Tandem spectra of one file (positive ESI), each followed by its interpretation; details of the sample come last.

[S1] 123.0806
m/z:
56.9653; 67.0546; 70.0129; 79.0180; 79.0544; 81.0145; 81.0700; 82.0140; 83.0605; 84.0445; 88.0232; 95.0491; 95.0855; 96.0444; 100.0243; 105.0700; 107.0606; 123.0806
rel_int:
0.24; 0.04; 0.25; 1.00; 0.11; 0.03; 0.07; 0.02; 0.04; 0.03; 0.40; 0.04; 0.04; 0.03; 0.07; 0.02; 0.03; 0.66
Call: C8H11O+; most likely C8H10O as [M+H]+. No structure assigned. Estimated probability 0.99. Eluted at 3.8 min.
Fragment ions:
79.0180 = C5H3O+ loss of C3H8
79.0544 = C6H7+ loss of C2H4O
81.0700 = C6H9+ loss of C2H2O
123.0806 = C8H11O+ (precursor)

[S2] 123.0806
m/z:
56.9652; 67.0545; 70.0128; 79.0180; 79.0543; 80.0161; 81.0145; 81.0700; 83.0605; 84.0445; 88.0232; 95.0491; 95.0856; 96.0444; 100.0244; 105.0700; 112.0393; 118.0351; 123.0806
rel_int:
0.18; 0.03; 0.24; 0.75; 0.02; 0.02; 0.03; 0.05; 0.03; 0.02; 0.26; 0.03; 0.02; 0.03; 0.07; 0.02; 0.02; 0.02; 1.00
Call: C8H11O+; most likely C8H10O as [M+H]+. No structure assigned. Estimated probability 0.99. Eluted at 3.5 min.
Fragment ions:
67.0545 = C5H7+ loss of C3H4O
79.0180 = C5H3O+ loss of C3H8
81.0700 = C6H9+ loss of C2H2O
95.0491 = C6H7O+ loss of C2H4
123.0806 = C8H11O+ (precursor)

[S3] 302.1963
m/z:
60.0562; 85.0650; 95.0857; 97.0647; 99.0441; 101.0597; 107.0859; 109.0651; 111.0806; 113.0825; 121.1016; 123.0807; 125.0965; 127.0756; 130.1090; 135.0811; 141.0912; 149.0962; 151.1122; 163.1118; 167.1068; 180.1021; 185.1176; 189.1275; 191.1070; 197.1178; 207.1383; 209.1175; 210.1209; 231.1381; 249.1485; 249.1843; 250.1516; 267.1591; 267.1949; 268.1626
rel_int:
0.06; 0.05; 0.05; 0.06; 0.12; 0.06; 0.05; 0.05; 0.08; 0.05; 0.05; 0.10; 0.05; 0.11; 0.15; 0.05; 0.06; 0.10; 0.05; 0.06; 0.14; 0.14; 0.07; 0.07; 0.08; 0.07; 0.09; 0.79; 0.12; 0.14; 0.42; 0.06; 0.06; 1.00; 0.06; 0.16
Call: C15H28NO5+; most likely C15H24O5 as [M+NH4]+. No structure assigned. Estimated probability 0.97. Eluted at 3.0 min.
Fragment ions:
85.0650 = C5H9O+
95.0857 = C7H11+
97.0647 = C6H9O+
99.0441 = C5H7O2+
101.0597 = C5H9O2+
107.0859 = C8H11+ loss of C7H17NO5
109.0651 = C7H9O+ loss of C8H19NO4
111.0806 = C7H11O+ loss of C8H17NO4
121.1016 = C9H13+ loss of C6H15NO5
123.0807 = C8H11O+ loss of C7H17NO4
125.0965 = C8H13O+ loss of C7H15NO4
127.0756 = C7H11O2+ loss of C8H17NO3
135.0811 = C9H11O+ loss of C6H17NO4
141.0912 = C8H13O2+ loss of C7H15NO3
149.0962 = C10H13O+ loss of C5H15NO4
151.1122 = C10H15O+ loss of C5H13NO4
163.1118 = C11H15O+ loss of C4H13NO4
167.1068 = C10H15O2+ loss of C5H13NO3
185.1176 = C10H17O3+ loss of C5H11NO2
189.1275 = C13H17O+ loss of C2H11NO4
191.1070 = C12H15O2+ loss of C3H13NO3
197.1178 = C11H17O3+ loss of C4H11NO2
207.1383 = C13H19O2+ loss of C2H9NO3
209.1175 = C12H17O3+ loss of C3H11NO2
231.1381 = C15H19O2+ loss of H9NO3
249.1485 = C15H21O3+ loss of 2 H2O + NH3
267.1591 = C15H23O4+ loss of H2O + NH3

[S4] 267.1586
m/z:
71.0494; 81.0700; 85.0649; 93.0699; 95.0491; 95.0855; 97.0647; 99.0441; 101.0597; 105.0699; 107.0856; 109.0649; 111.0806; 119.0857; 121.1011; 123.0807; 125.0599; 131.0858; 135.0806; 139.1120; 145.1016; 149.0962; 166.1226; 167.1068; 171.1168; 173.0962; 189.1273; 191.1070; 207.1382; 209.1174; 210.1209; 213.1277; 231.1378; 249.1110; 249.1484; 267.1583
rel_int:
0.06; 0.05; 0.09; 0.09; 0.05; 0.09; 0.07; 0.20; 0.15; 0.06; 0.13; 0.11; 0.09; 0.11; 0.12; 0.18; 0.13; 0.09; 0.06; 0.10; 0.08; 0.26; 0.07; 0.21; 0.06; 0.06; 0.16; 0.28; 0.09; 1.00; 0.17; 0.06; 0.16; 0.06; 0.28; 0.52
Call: Ion formula C15H23O4+; adduct and structure open. Estimated probability 1.00. Eluted at 3.0 min.
Fragment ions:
71.0494 = C4H7O+ loss of C11H16O3
81.0700 = C6H9+ loss of C9H14O4
85.0649 = C5H9O+ loss of C10H14O3
93.0699 = C7H9+ loss of C8H14O4
95.0491 = C6H7O+ loss of C9H16O3
95.0855 = C7H11+ loss of C8H12O4
97.0647 = C6H9O+ loss of C9H14O3
99.0441 = C5H7O2+ loss of C10H16O2
101.0597 = C5H9O2+ loss of C10H14O2
105.0699 = C8H9+ loss of C7H14O4
107.0856 = C8H11+ loss of C7H12O4
109.0649 = C7H9O+ loss of C8H14O3
111.0806 = C7H11O+ loss of C8H12O3
119.0857 = C9H11+ loss of C6H12O4
121.1011 = C9H13+ loss of C6H10O4
123.0807 = C8H11O+ loss of C7H12O3
125.0599 = C7H9O2+ loss of C8H14O2
131.0858 = C10H11+ loss of C5H12O4
135.0806 = C9H11O+ loss of C6H12O3
139.1120 = C9H15O+ loss of C6H8O3
145.1016 = C11H13+ loss of C4H10O4
149.0962 = C10H13O+ loss of C5H10O3
167.1068 = C10H15O2+ loss of C5H8O2
171.1168 = C13H15+ loss of C2H8O4
173.0962 = C12H13O+ loss of C3H10O3
189.1273 = C13H17O+ loss of C2H6O3
191.1070 = C12H15O2+ loss of C3H8O2
207.1382 = C13H19O2+ loss of C2H4O2
209.1174 = C12H17O3+ loss of C3H6O
213.1277 = C15H17O+ loss of 3 H2O
231.1378 = C15H19O2+ loss of 2 H2O
249.1484 = C15H21O3+ loss of H2O
267.1583 = C15H23O4+ (precursor)

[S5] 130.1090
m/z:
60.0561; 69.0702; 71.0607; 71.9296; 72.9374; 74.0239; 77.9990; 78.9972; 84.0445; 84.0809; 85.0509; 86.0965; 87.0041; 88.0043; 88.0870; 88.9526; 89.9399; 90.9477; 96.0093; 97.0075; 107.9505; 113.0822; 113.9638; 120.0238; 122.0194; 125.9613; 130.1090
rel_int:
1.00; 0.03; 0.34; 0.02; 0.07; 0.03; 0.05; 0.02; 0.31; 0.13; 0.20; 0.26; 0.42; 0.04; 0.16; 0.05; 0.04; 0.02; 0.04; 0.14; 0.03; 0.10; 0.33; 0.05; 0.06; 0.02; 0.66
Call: C4H12N5+; most likely C4H11N5 as [M+H]+. No structure assigned. Estimated probability 0.98. Eluted at 2.6 min.
Fragment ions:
71.0607 = C3H7N2+ loss of CH5N3
88.0870 = C3H10N3+ loss of CH2N2
113.0822 = C4H9N4+ loss of NH3
130.1090 = C4H12N5+ (precursor)

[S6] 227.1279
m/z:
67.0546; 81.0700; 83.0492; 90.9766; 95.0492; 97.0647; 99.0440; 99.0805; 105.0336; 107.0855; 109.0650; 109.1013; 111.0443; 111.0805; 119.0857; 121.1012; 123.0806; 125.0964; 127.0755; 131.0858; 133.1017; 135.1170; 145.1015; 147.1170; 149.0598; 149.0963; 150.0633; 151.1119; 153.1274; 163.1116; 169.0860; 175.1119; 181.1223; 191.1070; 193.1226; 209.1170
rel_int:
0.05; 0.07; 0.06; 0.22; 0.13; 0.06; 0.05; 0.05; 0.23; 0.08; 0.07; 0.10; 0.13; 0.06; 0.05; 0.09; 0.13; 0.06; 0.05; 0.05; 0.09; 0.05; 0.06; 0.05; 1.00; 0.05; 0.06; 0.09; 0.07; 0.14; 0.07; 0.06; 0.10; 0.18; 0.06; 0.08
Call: Ion formula C12H19O4+; adduct and structure open. Possibly formed in the source. Estimated probability 1.00. Eluted at 3.3 min.
Fragment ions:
67.0546 = C5H7+ loss of C7H12O4
81.0700 = C6H9+ loss of C6H10O4
83.0492 = C5H7O+ loss of C7H12O3
95.0492 = C6H7O+ loss of C6H12O3
97.0647 = C6H9O+ loss of C6H10O3
99.0440 = C5H7O2+ loss of C7H12O2
99.0805 = C6H11O+ loss of C6H8O3
105.0336 = C7H5O+ loss of C5H14O3
107.0855 = C8H11+ loss of C4H8O4
109.0650 = C7H9O+ loss of C5H10O3
109.1013 = C8H13+ loss of C4H6O4
111.0443 = C6H7O2+ loss of C6H12O2
111.0805 = C7H11O+ loss of C5H8O3
119.0857 = C9H11+ loss of C3H8O4
121.1012 = C9H13+ loss of C3H6O4
123.0806 = C8H11O+ loss of C4H8O3
125.0964 = C8H13O+ loss of C4H6O3
127.0755 = C7H11O2+ loss of C5H8O2
131.0858 = C10H11+ loss of C2H8O4
133.1017 = C10H13+ loss of C2H6O4
135.1170 = C10H15+ loss of C2H4O4
145.1015 = C11H13+ loss of CH6O4
147.1170 = C11H15+ loss of CH4O4
149.0598 = C9H9O2+ loss of C3H10O2
149.0963 = C10H13O+ loss of C2H6O3
151.1119 = C10H15O+ loss of C2H4O3
153.1274 = C10H17O+ loss of C2H2O3
163.1116 = C11H15O+ loss of CH2O2 + H2O
169.0860 = C9H13O3+ loss of C3H6O
181.1223 = C11H17O2+ loss of CH2O2
191.1070 = C12H15O2+ loss of 2 H2O
209.1170 = C12H17O3+ loss of H2O

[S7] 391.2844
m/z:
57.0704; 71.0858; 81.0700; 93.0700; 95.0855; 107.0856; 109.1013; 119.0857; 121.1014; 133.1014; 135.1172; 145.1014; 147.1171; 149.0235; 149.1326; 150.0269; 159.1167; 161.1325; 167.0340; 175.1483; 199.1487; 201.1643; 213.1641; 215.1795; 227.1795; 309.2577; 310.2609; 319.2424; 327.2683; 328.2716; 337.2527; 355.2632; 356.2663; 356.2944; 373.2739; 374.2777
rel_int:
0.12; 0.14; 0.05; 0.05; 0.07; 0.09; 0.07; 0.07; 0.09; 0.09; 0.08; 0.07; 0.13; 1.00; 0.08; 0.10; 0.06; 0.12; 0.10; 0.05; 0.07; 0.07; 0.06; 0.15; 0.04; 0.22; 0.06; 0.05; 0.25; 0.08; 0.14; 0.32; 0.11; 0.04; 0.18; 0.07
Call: Ion formula C24H39O4+; adduct and structure open. Estimated probability 1.00. Eluted at 4.5 min.
Fragment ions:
57.0704 = C4H9+
71.0858 = C5H11+
81.0700 = C6H9+
93.0700 = C7H9+
95.0855 = C7H11+
107.0856 = C8H11+
109.1013 = C8H13+
119.0857 = C9H11+
121.1014 = C9H13+
133.1014 = C10H13+
135.1172 = C10H15+
145.1014 = C11H13+
147.1171 = C11H15+
149.0235 = C8H5O3+
149.1326 = C11H17+
159.1167 = C12H15+
161.1325 = C12H17+
167.0340 = C8H7O4+
175.1483 = C13H19+
199.1487 = C15H19+ loss of C9H20O4
201.1643 = C15H21+ loss of C9H18O4
213.1641 = C16H21+ loss of C8H18O4
215.1795 = C16H23+ loss of C8H16O4
309.2577 = C23H33+ loss of CH6O4
319.2424 = C24H31+ loss of H8O4
327.2683 = C23H35O+ loss of CH2O2 + H2O
337.2527 = C24H33O+ loss of 3 H2O
355.2632 = C24H35O2+ loss of 2 H2O
373.2739 = C24H37O3+ loss of H2O

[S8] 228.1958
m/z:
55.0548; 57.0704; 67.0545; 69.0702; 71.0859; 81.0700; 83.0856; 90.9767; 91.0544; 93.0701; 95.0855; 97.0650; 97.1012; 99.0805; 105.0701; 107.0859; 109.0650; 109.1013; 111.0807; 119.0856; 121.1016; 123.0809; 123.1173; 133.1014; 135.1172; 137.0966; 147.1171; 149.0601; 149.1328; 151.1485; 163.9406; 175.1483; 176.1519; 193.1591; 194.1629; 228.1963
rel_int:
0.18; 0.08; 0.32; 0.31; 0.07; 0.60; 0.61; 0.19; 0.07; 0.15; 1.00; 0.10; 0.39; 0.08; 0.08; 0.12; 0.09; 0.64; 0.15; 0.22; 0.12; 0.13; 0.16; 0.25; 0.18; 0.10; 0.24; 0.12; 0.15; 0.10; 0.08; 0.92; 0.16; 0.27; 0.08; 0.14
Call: Ion formula C13H26NO2+; adduct and structure open. Class: Fatty Acyls. Estimated probability 1.00. Eluted at 4.3 min.
Fragment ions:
55.0548 = C4H7+ loss of C9H19NO2
57.0704 = C4H9+ loss of C9H17NO2
67.0545 = C5H7+ loss of C8H19NO2
69.0702 = C5H9+ loss of C8H17NO2
71.0859 = C5H11+ loss of C8H15NO2
81.0700 = C6H9+ loss of C7H17NO2
83.0856 = C6H11+ loss of C7H15NO2
91.0544 = C7H7+ loss of C6H19NO2
93.0701 = C7H9+ loss of C6H17NO2
95.0855 = C7H11+ loss of C6H15NO2
97.0650 = C6H9O+ loss of C7H17NO
97.1012 = C7H13+ loss of C6H13NO2
99.0805 = C6H11O+ loss of C7H15NO
105.0701 = C8H9+ loss of C5H17NO2
107.0859 = C8H11+ loss of C5H15NO2
109.0650 = C7H9O+ loss of C6H17NO
109.1013 = C8H13+ loss of C5H13NO2
111.0807 = C7H11O+ loss of C6H15NO
119.0856 = C9H11+ loss of C4H15NO2
121.1016 = C9H13+ loss of C4H13NO2
123.0809 = C8H11O+ loss of C5H15NO
123.1173 = C9H15+ loss of C4H11NO2
133.1014 = C10H13+ loss of C3H13NO2
135.1172 = C10H15+ loss of C3H11NO2
147.1171 = C11H15+ loss of C2H11NO2
149.1328 = C11H17+ loss of C2H9NO2
151.1485 = C11H19+ loss of C2H7NO2
175.1483 = C13H19+ loss of 2 H2O + NH3
193.1591 = C13H21O+ loss of H2O + NH3
228.1963 = C13H26NO2+ (precursor)

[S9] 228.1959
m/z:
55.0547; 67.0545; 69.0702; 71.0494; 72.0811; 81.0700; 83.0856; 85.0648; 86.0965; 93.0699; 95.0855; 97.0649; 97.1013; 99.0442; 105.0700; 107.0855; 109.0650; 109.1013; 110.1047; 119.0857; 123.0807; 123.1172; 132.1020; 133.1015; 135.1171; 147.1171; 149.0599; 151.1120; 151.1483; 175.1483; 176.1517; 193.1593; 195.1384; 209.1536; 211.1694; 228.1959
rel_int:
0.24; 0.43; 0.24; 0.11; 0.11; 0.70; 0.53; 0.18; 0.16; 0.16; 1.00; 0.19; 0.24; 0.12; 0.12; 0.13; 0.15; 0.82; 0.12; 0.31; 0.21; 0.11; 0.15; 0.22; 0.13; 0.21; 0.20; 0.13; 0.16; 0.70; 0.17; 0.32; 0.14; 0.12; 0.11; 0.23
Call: Ion formula C13H26NO2+; adduct and structure open. Class: Fatty Acyls. Estimated probability 1.00. Eluted at 4.0 min.
Fragment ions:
55.0547 = C4H7+ loss of C9H19NO2
67.0545 = C5H7+ loss of C8H19NO2
69.0702 = C5H9+ loss of C8H17NO2
71.0494 = C4H7O+ loss of C9H19NO
72.0811 = C4H10N+ loss of C9H16O2
81.0700 = C6H9+ loss of C7H17NO2
83.0856 = C6H11+ loss of C7H15NO2
85.0648 = C5H9O+ loss of C8H17NO
86.0965 = C5H12N+ loss of C8H14O2
93.0699 = C7H9+ loss of C6H17NO2
95.0855 = C7H11+ loss of C6H15NO2
97.0649 = C6H9O+ loss of C7H17NO
97.1013 = C7H13+ loss of C6H13NO2
99.0442 = C5H7O2+ loss of C8H19N
105.0700 = C8H9+ loss of C5H17NO2
107.0855 = C8H11+ loss of C5H15NO2
109.0650 = C7H9O+ loss of C6H17NO
109.1013 = C8H13+ loss of C5H13NO2
119.0857 = C9H11+ loss of C4H15NO2
123.0807 = C8H11O+ loss of C5H15NO
123.1172 = C9H15+ loss of C4H11NO2
132.1020 = C6H14NO2+ loss of C7H12
133.1015 = C10H13+ loss of C3H13NO2
135.1171 = C10H15+ loss of C3H11NO2
147.1171 = C11H15+ loss of C2H11NO2
151.1120 = C10H15O+ loss of C3H11NO
151.1483 = C11H19+ loss of C2H7NO2
175.1483 = C13H19+ loss of 2 H2O + NH3
193.1593 = C13H21O+ loss of H2O + NH3
211.1694 = C13H23O2+ loss of NH3
228.1959 = C13H26NO2+ (precursor)

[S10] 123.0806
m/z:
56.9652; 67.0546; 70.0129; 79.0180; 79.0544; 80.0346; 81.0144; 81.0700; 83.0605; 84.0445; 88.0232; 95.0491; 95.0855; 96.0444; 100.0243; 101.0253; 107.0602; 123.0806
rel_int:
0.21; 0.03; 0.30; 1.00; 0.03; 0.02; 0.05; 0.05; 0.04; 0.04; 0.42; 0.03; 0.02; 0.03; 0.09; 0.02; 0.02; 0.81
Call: C8H11O+; most likely C8H10O as [M+H]+. No structure assigned. Estimated probability 0.99. Eluted at 3.7 min.
Fragment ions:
79.0180 = C5H3O+ loss of C3H8
81.0700 = C6H9+ loss of C2H2O
123.0806 = C8H11O+ (precursor)

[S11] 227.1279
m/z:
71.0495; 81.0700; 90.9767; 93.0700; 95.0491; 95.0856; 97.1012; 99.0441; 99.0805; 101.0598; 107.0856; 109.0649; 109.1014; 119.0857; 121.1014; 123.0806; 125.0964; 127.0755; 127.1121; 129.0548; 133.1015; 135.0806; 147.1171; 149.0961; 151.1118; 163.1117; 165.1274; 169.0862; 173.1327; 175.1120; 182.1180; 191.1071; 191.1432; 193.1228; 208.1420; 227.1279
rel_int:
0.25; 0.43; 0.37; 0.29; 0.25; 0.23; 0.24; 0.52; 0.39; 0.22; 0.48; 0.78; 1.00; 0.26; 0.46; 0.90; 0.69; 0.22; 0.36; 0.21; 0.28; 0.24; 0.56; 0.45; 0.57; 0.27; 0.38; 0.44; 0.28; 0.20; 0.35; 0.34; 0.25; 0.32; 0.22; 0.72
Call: Ion formula C12H19O4+; adduct and structure open. Estimated probability 0.99. Eluted at 3.0 min.
Fragment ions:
71.0495 = C4H7O+ loss of C8H12O3
81.0700 = C6H9+ loss of C6H10O4
93.0700 = C7H9+ loss of C5H10O4
95.0491 = C6H7O+ loss of C6H12O3
95.0856 = C7H11+ loss of C5H8O4
97.1012 = C7H13+ loss of C5H6O4
99.0441 = C5H7O2+ loss of C7H12O2
99.0805 = C6H11O+ loss of C6H8O3
101.0598 = C5H9O2+ loss of C7H10O2
107.0856 = C8H11+ loss of C4H8O4
109.0649 = C7H9O+ loss of C5H10O3
109.1014 = C8H13+ loss of C4H6O4
119.0857 = C9H11+ loss of C3H8O4
121.1014 = C9H13+ loss of C3H6O4
123.0806 = C8H11O+ loss of C4H8O3
125.0964 = C8H13O+ loss of C4H6O3
127.0755 = C7H11O2+ loss of C5H8O2
127.1121 = C8H15O+ loss of C4H4O3
129.0548 = C6H9O3+ loss of C6H10O
133.1015 = C10H13+ loss of C2H6O4
135.0806 = C9H11O+ loss of C3H8O3
147.1171 = C11H15+ loss of CH4O4
149.0961 = C10H13O+ loss of C2H6O3
151.1118 = C10H15O+ loss of C2H4O3
163.1117 = C11H15O+ loss of CH2O2 + H2O
165.1274 = C11H17O+ loss of CH2O3
169.0862 = C9H13O3+ loss of C3H6O
191.1071 = C12H15O2+ loss of 2 H2O
227.1279 = C12H19O4+ (precursor)

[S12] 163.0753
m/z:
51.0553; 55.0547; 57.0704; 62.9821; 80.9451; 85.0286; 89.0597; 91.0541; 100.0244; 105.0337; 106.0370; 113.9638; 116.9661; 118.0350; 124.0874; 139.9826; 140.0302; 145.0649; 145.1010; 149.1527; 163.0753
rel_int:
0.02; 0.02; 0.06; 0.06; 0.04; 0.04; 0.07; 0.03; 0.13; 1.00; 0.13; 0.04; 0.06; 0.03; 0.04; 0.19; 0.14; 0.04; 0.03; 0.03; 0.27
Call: Ion formula C10H11O2+; adduct and structure open. Possibly formed in the source. Estimated probability 0.98. Eluted at 4.1 min.
Fragment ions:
105.0337 = C7H5O+ loss of C3H6O
145.0649 = C10H9O+ loss of H2O
163.0753 = C10H11O2+ (precursor)

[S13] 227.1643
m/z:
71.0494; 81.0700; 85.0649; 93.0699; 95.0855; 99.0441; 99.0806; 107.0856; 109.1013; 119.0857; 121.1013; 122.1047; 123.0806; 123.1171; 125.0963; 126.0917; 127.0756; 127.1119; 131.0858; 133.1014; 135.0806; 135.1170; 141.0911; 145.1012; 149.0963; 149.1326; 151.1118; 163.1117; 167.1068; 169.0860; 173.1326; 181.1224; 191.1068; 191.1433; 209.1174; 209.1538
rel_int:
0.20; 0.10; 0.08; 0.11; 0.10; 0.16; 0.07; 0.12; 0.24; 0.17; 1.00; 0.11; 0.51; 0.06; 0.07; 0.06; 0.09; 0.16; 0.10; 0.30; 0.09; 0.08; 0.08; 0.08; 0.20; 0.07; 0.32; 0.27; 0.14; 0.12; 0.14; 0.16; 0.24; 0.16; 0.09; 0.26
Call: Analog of 7-methylidene-10-oxo-4-propan-2-ylundec-5-enoic acid (C=C(C=CC(CCC(=O)O)C(C)C)CCC(C)=O); mass difference -26.0157, -C2H2. 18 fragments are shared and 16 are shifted. Formula C13H22O3, [M+H]+. Treat the relationship as a lead only. Eluted at 2.6 min.
Fragment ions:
71.0494 = C4H7O+ loss of C9H16O2
81.0700 = C6H9+ loss of C7H14O3
85.0649 = C5H9O+ loss of C8H14O2
93.0699 = C7H9+ loss of C6H14O3
95.0855 = C7H11+ loss of C6H12O3
99.0441 = C5H7O2+ loss of C8H16O
107.0856 = C8H11+ loss of C5H12O3
109.1013 = C8H13+ loss of C5H10O3
119.0857 = C9H11+ loss of C4H12O3
121.1013 = C9H13+ loss of C4H10O3
123.0806 = C8H11O+ loss of C5H12O2
123.1171 = C9H15+ loss of C4H8O3
127.0756 = C7H11O2+ loss of C6H12O
127.1119 = C8H15O+ loss of C5H8O2
131.0858 = C10H11+ loss of C3H12O3
133.1014 = C10H13+ loss of C3H10O3
135.1170 = C10H15+ loss of C3H8O3
141.0911 = C8H13O2+ loss of C5H10O
149.0963 = C10H13O+ loss of C3H10O2
149.1326 = C11H17+ loss of C2H6O3
151.1118 = C10H15O+ loss of C3H8O2
163.1117 = C11H15O+ loss of C2H8O2
173.1326 = C13H17+ loss of 3 H2O
191.1433 = C13H19O+ loss of 2 H2O
209.1538 = C13H21O2+ loss of H2O

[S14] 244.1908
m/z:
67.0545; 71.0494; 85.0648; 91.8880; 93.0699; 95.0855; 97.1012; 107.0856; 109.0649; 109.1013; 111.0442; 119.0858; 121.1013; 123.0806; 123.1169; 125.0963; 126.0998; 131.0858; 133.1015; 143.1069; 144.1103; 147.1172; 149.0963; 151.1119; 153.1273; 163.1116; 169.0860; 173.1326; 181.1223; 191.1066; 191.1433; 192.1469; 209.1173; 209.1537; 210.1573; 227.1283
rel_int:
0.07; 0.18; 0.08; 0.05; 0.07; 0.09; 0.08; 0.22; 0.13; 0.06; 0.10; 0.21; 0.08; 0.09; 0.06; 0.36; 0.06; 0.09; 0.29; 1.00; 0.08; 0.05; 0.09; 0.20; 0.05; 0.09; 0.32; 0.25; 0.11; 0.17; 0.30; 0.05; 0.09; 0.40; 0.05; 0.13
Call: C13H26NO3+; most likely C13H22O3 as [M+NH4]+. No structure assigned. Estimated probability 0.95. Eluted at 3.3 min.
Fragment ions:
67.0545 = C5H7+ loss of C8H19NO3
71.0494 = C4H7O+ loss of C9H19NO2
85.0648 = C5H9O+ loss of C8H17NO2
93.0699 = C7H9+ loss of C6H17NO3
95.0855 = C7H11+ loss of C6H15NO3
97.1012 = C7H13+ loss of C6H13NO3
107.0856 = C8H11+ loss of C5H15NO3
109.0649 = C7H9O+ loss of C6H17NO2
109.1013 = C8H13+ loss of C5H13NO3
111.0442 = C6H7O2+ loss of C7H19NO
119.0858 = C9H11+ loss of C4H15NO3
121.1013 = C9H13+ loss of C4H13NO3
123.0806 = C8H11O+ loss of C5H15NO2
123.1169 = C9H15+ loss of C4H11NO3
125.0963 = C8H13O+ loss of C5H13NO2
131.0858 = C10H11+ loss of C3H15NO3
133.1015 = C10H13+ loss of C3H13NO3
143.1069 = C8H15O2+ loss of C5H11NO
147.1172 = C11H15+ loss of C2H11NO3
149.0963 = C10H13O+ loss of C3H13NO2
151.1119 = C10H15O+ loss of C3H11NO2
153.1273 = C10H17O+ loss of C3H9NO2
163.1116 = C11H15O+ loss of C2H11NO2
173.1326 = C13H17+ loss of H9NO3
181.1223 = C11H17O2+ loss of C2H9NO
191.1433 = C13H19O+ loss of 2 H2O + NH3
209.1537 = C13H21O2+ loss of H2O + NH3

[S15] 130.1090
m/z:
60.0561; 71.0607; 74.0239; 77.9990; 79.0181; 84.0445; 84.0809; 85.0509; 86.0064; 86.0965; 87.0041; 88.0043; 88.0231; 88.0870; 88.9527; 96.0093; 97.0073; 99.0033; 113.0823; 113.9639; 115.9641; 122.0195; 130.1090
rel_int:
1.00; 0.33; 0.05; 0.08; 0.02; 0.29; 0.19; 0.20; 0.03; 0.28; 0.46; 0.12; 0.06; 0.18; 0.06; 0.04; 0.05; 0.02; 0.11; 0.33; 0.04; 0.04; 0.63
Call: C4H12N5+; most likely C4H11N5 as [M+H]+. No structure assigned. Class: Organonitrogen compounds. Estimated probability 0.98. Eluted at 4.5 min.
Fragment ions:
71.0607 = C3H7N2+ loss of CH5N3
88.0870 = C3H10N3+ loss of CH2N2
113.0823 = C4H9N4+ loss of NH3
130.1090 = C4H12N5+ (precursor)

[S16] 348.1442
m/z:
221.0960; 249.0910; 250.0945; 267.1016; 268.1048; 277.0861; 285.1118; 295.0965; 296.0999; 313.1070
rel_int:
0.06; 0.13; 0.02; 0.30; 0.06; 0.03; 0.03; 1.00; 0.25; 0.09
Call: Ion formula C18H22NO6+; adduct and structure open. Estimated probability 0.99. Eluted at 3.2 min.
Fragment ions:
221.0960 = C16H13O+ loss of C2H9NO5
249.0910 = C17H13O2+ loss of CH9NO4
267.1016 = C17H15O3+ loss of CH7NO3
295.0965 = C18H15O4+ loss of 2 H2O + NH3
313.1070 = C18H17O5+ loss of H2O + NH3

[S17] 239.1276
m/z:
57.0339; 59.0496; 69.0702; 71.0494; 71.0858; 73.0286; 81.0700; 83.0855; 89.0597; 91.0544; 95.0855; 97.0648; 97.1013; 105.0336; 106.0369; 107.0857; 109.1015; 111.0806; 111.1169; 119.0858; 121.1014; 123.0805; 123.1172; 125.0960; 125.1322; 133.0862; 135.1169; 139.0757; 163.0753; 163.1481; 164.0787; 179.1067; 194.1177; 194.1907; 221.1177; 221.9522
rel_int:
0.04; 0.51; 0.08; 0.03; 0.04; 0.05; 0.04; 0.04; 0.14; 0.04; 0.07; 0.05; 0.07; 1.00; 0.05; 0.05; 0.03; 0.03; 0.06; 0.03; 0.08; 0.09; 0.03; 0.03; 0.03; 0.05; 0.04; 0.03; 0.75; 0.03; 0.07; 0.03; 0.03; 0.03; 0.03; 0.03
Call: C13H19O4+; most likely C13H18O4 as [M+H]+. No structure assigned. Estimated probability 0.95. Eluted at 4.1 min.
Ranked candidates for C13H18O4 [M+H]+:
1-(2-hydroxypropoxy)propan-2-yl benzoate, CC(O)COCC(C)OC(=O)c1ccccc1 0.10
not listed 0.90
Fragment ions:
59.0496 = C3H7O+ loss of C10H12O3
69.0702 = C5H9+ loss of C8H10O4
73.0286 = C3H5O2+ loss of C10H14O2
89.0597 = C4H9O2+ loss of C9H10O2
95.0855 = C7H11+ loss of C6H8O4
97.0648 = C6H9O+ loss of C7H10O3
97.1013 = C7H13+ loss of C6H6O4
105.0336 = C7H5O+ loss of C6H14O3
107.0857 = C8H11+ loss of C5H8O4
111.1169 = C8H15+ loss of C5H4O4
121.1014 = C9H13+ loss of C4H6O4
123.0805 = C8H11O+ loss of C5H8O3
133.0862 = C6H13O3+ loss of C7H6O
163.0753 = C10H11O2+ loss of C3H8O2

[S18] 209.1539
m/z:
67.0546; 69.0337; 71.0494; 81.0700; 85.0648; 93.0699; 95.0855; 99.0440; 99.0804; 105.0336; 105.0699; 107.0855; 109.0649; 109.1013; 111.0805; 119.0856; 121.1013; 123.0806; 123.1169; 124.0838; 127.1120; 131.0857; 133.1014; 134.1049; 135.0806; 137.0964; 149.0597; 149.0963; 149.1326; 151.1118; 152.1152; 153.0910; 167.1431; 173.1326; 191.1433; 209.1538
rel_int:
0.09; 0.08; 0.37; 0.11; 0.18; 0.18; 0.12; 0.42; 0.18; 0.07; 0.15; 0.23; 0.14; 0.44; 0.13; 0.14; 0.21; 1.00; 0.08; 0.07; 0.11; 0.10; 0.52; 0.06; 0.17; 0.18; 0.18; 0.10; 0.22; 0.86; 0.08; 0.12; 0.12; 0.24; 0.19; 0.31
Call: Ion formula C13H21O2+; adduct and structure open. Estimated probability 1.00. Eluted at 2.9 min.
Fragment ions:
67.0546 = C5H7+ loss of C8H14O2
69.0337 = C4H5O+ loss of C9H16O
71.0494 = C4H7O+ loss of C9H14O
81.0700 = C6H9+ loss of C7H12O2
85.0648 = C5H9O+ loss of C8H12O
93.0699 = C7H9+ loss of C6H12O2
95.0855 = C7H11+ loss of C6H10O2
99.0440 = C5H7O2+ loss of C8H14
99.0804 = C6H11O+ loss of C7H10O
105.0336 = C7H5O+ loss of C6H16O
105.0699 = C8H9+ loss of C5H12O2
107.0855 = C8H11+ loss of C5H10O2
109.0649 = C7H9O+ loss of C6H12O
109.1013 = C8H13+ loss of C5H8O2
111.0805 = C7H11O+ loss of C6H10O
119.0856 = C9H11+ loss of C4H10O2
121.1013 = C9H13+ loss of C4H8O2
123.0806 = C8H11O+ loss of C5H10O
123.1169 = C9H15+ loss of C4H6O2
127.1120 = C8H15O+ loss of C5H6O
131.0857 = C10H11+ loss of C3H10O2
133.1014 = C10H13+ loss of C3H8O2
135.0806 = C9H11O+ loss of C4H10O
137.0964 = C9H13O+ loss of C4H8O
149.0963 = C10H13O+ loss of C3H8O
149.1326 = C11H17+ loss of C2H4O2
151.1118 = C10H15O+ loss of C3H6O
153.0910 = C9H13O2+ loss of C4H8
167.1431 = C11H19O+ loss of C2H2O
173.1326 = C13H17+ loss of 2 H2O
191.1433 = C13H19O+ loss of H2O
209.1538 = C13H21O2+ (precursor)

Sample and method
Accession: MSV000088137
